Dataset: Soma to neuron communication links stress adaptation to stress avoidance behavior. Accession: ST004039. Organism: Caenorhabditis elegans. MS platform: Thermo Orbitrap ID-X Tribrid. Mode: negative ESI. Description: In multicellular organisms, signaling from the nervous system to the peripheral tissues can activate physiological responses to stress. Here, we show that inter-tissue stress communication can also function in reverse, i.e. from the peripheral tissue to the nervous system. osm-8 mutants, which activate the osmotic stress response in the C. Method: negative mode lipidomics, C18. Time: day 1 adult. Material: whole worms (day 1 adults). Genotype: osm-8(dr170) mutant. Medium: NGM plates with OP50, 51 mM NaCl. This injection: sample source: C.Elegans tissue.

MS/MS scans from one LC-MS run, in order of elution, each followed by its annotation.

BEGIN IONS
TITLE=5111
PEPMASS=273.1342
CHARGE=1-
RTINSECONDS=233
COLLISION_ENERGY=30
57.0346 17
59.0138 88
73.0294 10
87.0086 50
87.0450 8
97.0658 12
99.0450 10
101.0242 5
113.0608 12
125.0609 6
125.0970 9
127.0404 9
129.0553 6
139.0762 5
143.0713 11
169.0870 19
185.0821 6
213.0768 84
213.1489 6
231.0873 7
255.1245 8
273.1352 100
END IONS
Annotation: Ion formula C13H21O6-; adduct and structure open.
Peak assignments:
57.0346 = C3H5O-
59.0138 = C2H3O2-
73.0294 = C3H5O2-
87.0086 = C3H3O3-
87.0450 = C4H7O2-
97.0658 = C6H9O-
99.0450 = C5H7O2-
101.0242 = C4H5O3-
113.0608 = C6H9O2-
125.0609 = C7H9O2-
125.0970 = C8H13O-
127.0404 = C6H7O3-
129.0553 = C6H9O3-
139.0762 = C8H11O2-
143.0713 = C7H11O3-
169.0870 = C9H13O3-
185.0821 = C9H13O4-
213.0768 = C10H13O5-
231.0873 = C10H15O6-
255.1245 = C13H19O5-
273.1352 = precursor

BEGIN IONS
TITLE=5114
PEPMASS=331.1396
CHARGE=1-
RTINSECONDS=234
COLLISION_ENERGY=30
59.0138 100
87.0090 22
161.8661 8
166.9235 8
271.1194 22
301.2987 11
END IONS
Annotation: Ion formula C15H23O8-; adduct and structure open.
Peak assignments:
59.0138 = C2H3O2-
87.0090 = C3H3O3-
271.1194 = C13H19O6-

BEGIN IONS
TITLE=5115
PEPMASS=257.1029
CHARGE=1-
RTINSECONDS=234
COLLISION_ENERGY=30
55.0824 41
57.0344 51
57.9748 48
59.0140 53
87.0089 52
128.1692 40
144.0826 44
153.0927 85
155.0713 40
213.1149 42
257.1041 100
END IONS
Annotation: Ion formula C12H17O6-; adduct and structure open.
Peak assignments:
57.0344 = C3H5O-
59.0140 = C2H3O2-
87.0089 = C3H3O3-
153.0927 = C9H13O2-
155.0713 = C8H11O3-
257.1041 = precursor

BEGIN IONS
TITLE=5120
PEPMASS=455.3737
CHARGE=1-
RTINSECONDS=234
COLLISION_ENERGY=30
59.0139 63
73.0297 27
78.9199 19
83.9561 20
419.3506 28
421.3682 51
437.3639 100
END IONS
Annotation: Ion formula C27H51O5-; adduct and structure open.
Peak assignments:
59.0139 = C2H3O2-
73.0297 = C3H5O2-
437.3639 = C27H49O4-

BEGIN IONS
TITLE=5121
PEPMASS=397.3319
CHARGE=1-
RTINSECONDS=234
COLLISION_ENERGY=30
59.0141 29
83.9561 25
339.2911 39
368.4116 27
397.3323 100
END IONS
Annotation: Ion formula C24H45O4-; adduct and structure open.
Peak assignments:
59.0141 = C2H3O2-
339.2911 = C21H39O3-
397.3323 = precursor

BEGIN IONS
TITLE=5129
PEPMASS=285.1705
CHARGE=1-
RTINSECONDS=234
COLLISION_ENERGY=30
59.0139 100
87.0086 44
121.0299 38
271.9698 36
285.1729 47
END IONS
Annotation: Ion formula C15H25O5-; adduct and structure open.
Peak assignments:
59.0139 = C2H3O2-
87.0086 = C3H3O3-
121.0299 = C7H5O2-
285.1729 = precursor

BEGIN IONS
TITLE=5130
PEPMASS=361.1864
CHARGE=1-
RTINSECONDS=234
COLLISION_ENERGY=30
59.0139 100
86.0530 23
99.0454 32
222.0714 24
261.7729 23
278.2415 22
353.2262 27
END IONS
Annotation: Ion formula C17H29O8-; adduct and structure open.
Peak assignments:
59.0139 = C2H3O2-
99.0454 = C5H7O2-

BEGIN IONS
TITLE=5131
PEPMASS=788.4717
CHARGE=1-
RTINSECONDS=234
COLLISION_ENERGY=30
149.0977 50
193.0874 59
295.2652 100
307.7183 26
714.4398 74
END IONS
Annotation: Not annotated.

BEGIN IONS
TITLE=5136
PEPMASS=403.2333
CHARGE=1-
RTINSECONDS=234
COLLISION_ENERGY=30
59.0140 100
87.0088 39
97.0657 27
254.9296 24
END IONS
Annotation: Ion formula C20H35O8-; adduct and structure open.
Peak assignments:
59.0140 = C2H3O2-
87.0088 = C3H3O3-
97.0657 = C6H9O-

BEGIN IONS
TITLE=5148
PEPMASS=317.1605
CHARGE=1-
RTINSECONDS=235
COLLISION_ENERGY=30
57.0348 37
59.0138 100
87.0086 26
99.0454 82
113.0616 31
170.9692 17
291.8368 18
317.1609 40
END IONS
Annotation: Ion formula C15H25O7-; adduct and structure open.
Peak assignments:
57.0348 = C3H5O-
59.0138 = C2H3O2-
87.0086 = C3H3O3-
99.0454 = C5H7O2-
113.0616 = C6H9O2-
317.1609 = precursor

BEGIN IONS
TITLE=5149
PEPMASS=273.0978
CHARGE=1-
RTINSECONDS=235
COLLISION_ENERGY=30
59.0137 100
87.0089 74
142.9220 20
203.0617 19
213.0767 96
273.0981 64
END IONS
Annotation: Ion formula C12H17O7-; adduct and structure open.
Peak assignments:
59.0137 = C2H3O2-
87.0089 = C3H3O3-
213.0767 = C10H13O5-
273.0981 = precursor

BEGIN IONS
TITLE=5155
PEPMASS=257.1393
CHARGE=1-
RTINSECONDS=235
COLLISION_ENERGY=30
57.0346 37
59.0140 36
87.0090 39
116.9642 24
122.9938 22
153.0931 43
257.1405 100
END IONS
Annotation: Ion formula C13H21O5-; adduct and structure open.
Peak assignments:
57.0346 = C3H5O-
59.0140 = C2H3O2-
87.0090 = C3H3O3-
153.0931 = C9H13O2-
257.1405 = precursor

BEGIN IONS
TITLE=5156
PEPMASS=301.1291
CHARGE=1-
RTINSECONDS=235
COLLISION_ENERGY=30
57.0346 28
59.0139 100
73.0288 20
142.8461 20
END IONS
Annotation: Ion formula C14H21O7-; adduct and structure open.
Peak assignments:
57.0346 = C3H5O-
59.0139 = C2H3O2-
73.0288 = C3H5O2-

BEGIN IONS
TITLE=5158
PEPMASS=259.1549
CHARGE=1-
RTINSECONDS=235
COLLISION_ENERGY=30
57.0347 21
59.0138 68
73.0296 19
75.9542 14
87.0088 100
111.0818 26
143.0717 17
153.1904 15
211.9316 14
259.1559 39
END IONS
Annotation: Ion formula C13H23O5-; adduct and structure open.
Peak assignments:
57.0347 = C3H5O-
59.0138 = C2H3O2-
73.0296 = C3H5O2-
87.0088 = C3H3O3-
111.0818 = C7H11O-
143.0717 = C7H11O3-
259.1559 = precursor

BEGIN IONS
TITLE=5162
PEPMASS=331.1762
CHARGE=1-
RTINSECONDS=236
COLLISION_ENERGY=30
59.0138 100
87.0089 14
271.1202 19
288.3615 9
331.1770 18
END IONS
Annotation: Ion formula C16H27O7-; adduct and structure open.
Peak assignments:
59.0138 = C2H3O2-
87.0089 = C3H3O3-
331.1770 = precursor

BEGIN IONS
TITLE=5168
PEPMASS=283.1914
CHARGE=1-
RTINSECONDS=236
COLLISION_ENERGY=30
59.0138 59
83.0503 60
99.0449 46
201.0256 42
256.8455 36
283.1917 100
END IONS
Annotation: Ion formula C16H27O4-; adduct and structure open.
Peak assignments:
59.0138 = C2H3O2-
83.0503 = C5H7O-
99.0449 = C5H7O2-
283.1917 = precursor

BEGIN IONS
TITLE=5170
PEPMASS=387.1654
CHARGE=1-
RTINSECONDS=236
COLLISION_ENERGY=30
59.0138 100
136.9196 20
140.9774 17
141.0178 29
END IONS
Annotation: Ion formula C18H27O9-; adduct and structure open.
Peak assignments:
59.0138 = C2H3O2-

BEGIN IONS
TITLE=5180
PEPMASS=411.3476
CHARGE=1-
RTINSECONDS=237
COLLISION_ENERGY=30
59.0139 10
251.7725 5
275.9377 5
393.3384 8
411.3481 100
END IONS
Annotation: Ion formula C25H47O4-; adduct and structure open.
Peak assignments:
59.0139 = C2H3O2-
393.3384 = C25H45O3-
411.3481 = precursor

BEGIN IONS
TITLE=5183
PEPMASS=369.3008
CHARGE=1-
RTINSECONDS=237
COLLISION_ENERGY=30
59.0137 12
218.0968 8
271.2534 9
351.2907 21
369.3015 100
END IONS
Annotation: Ion formula C22H41O4-; adduct and structure open.
Peak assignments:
59.0137 = C2H3O2-
351.2907 = C22H39O3-
369.3015 = precursor

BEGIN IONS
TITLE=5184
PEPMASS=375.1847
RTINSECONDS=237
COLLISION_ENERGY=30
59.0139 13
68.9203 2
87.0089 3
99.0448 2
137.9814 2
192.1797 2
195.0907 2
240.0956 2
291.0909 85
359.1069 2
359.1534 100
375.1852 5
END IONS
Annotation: Unknown.

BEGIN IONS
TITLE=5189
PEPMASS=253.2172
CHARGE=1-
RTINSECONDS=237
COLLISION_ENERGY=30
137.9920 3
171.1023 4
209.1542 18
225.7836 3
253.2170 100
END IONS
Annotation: Ion formula C16H29O2-; adduct and structure open. May be an in-source fragment.
Peak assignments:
209.1542 = C13H21O2-
253.2170 = precursor

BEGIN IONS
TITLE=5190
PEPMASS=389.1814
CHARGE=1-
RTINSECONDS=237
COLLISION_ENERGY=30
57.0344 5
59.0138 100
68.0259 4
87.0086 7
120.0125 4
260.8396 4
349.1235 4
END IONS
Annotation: Ion formula C18H29O9-; adduct and structure open.
Peak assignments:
57.0344 = C3H5O-
59.0138 = C2H3O2-
87.0086 = C3H3O3-

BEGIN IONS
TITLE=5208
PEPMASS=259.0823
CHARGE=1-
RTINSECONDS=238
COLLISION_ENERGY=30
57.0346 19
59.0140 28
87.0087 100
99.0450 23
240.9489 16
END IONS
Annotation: Ion formula C11H15O7-; adduct and structure open.
Peak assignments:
57.0346 = C3H5O-
59.0140 = C2H3O2-
87.0087 = C3H3O3-
99.0450 = C5H7O2-

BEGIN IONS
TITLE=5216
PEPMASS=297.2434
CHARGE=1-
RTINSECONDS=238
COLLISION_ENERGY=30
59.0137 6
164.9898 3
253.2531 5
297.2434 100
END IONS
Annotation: Ion formula C18H33O3-; adduct and structure open.
Candidates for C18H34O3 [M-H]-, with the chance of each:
3-pentadecyloxirane-2-carboxylic acid, CCCCCCCCCCCCCCCC1OC1C(=O)O 0.26
other 0.74
Peak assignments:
59.0137 = C2H3O2-
253.2531 = C17H33O-
297.2434 = precursor

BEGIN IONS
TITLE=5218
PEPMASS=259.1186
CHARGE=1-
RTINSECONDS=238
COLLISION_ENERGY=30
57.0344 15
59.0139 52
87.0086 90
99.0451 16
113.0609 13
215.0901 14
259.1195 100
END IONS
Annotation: Ion formula C12H19O6-; adduct and structure open.
Peak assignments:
57.0344 = C3H5O-
59.0139 = C2H3O2-
87.0086 = C3H3O3-
99.0451 = C5H7O2-
113.0609 = C6H9O2-
259.1195 = precursor
